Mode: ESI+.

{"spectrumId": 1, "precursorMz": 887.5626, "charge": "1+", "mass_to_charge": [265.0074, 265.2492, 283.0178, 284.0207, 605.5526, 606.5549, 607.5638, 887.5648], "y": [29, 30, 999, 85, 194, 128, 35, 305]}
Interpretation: C45H85NaO13P+; most likely C45H85O13P as [M+Na]+. No structure assigned. Likely class: Glycerophospholipids. RT 550 s.

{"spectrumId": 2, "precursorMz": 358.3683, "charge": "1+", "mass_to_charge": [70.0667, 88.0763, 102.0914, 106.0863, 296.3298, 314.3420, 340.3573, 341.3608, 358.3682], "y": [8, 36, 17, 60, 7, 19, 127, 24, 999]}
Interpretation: The ion is C22H48NO2+. RT 466 s.

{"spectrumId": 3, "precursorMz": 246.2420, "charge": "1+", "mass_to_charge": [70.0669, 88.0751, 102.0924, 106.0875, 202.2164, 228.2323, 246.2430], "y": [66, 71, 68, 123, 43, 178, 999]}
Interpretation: The ion is C14H32NO2+. RT 304 s.
Chance of each structure: 2-[decyl(2-hydroxyethyl)amino]ethanol, CCCCCCCCCCN(CCO)CCO as [M+H]+ 0.43; Myristic acid, CCCCCCCCCCCCCC(=O)O as [M+NH4]+ 0.12; other 0.45

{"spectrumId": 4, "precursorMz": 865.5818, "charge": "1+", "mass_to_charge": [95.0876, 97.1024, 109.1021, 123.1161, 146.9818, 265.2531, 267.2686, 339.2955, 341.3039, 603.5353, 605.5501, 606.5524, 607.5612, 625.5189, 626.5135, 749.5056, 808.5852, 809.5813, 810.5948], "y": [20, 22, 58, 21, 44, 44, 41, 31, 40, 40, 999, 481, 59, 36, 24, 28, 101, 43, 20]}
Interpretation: C45H86O13P+; most likely C45H85O13P as [M+H]+. No structure assigned. Likely class: Glycerophospholipids. RT 550 s.

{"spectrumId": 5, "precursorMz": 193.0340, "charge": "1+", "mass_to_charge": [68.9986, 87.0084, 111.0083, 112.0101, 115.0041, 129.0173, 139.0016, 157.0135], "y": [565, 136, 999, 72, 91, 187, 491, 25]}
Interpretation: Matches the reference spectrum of Citric acid. Formula C6H8O7, ion [M+H]+, structure O=C(O)CC(O)(CC(=O)O)C(=O)O. Belongs to Organic acids and derivatives / Carboxylic acids and derivatives. RT 20 s.

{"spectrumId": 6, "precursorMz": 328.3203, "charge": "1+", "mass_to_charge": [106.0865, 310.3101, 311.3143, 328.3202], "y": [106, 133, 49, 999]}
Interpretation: The ion is C20H42NO2+. RT 399 s.
Chance of each structure for C20H41NO2 [M+H]+: N,N-Dimethylsphingosine, CCCCCCCCCCCCCC=CC(O)C(CO)N(C)C 0.23; NAE 18:0, CCCCCCCCCCCCCCCCCC(=O)NCCO 0.05; other 0.72

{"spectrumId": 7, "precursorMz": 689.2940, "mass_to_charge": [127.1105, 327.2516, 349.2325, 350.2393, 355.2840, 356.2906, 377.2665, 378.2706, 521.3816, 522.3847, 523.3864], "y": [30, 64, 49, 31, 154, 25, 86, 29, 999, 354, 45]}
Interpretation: Not annotated. RT 644 s.

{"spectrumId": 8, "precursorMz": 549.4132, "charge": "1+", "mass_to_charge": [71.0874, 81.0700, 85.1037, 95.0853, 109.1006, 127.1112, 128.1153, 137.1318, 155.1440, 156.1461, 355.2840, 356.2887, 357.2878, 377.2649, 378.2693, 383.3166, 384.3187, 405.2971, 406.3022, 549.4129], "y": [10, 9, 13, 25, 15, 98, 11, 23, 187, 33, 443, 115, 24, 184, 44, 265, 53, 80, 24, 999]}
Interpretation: C31H58NaO6+; most likely C31H58O6 as [M+Na]+. No structure assigned. Likely class: Glycerolipids. RT 670 s.

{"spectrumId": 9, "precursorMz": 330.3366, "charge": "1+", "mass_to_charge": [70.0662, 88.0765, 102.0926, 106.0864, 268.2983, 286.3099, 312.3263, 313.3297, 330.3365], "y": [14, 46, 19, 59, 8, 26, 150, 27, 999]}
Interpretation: The ion is C20H44NO2+. Likely class: Fatty Acyls. RT 426 s.

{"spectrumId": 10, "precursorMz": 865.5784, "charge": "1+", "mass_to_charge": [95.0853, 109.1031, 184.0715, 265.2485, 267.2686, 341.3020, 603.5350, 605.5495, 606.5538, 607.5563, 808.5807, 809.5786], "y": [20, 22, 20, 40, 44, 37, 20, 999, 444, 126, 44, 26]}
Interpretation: C45H86O13P+; most likely C45H85O13P as [M+H]+. No structure assigned. Likely class: Glycerophospholipids. RT 588 s.

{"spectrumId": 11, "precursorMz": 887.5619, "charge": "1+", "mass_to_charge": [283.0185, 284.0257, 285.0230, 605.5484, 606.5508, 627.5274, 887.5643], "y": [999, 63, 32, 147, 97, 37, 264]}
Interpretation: C45H85NaO13P+; most likely C45H85O13P as [M+Na]+. No structure assigned. Likely class: Glycerophospholipids. RT 575 s.

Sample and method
Source given for the study: food metagenome
MS platform: maXis
Setting: solid material, frozen
Food category: food_source_complex
Extract: ethanol-water (19:1)
Material: Candy_NFS
Method: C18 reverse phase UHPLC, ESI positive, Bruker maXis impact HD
Study: GFOP - Food - Beverage - Data set 1
Keywords: GFOP, Food, Beverage, FoodOmics, untargeted metabolomics
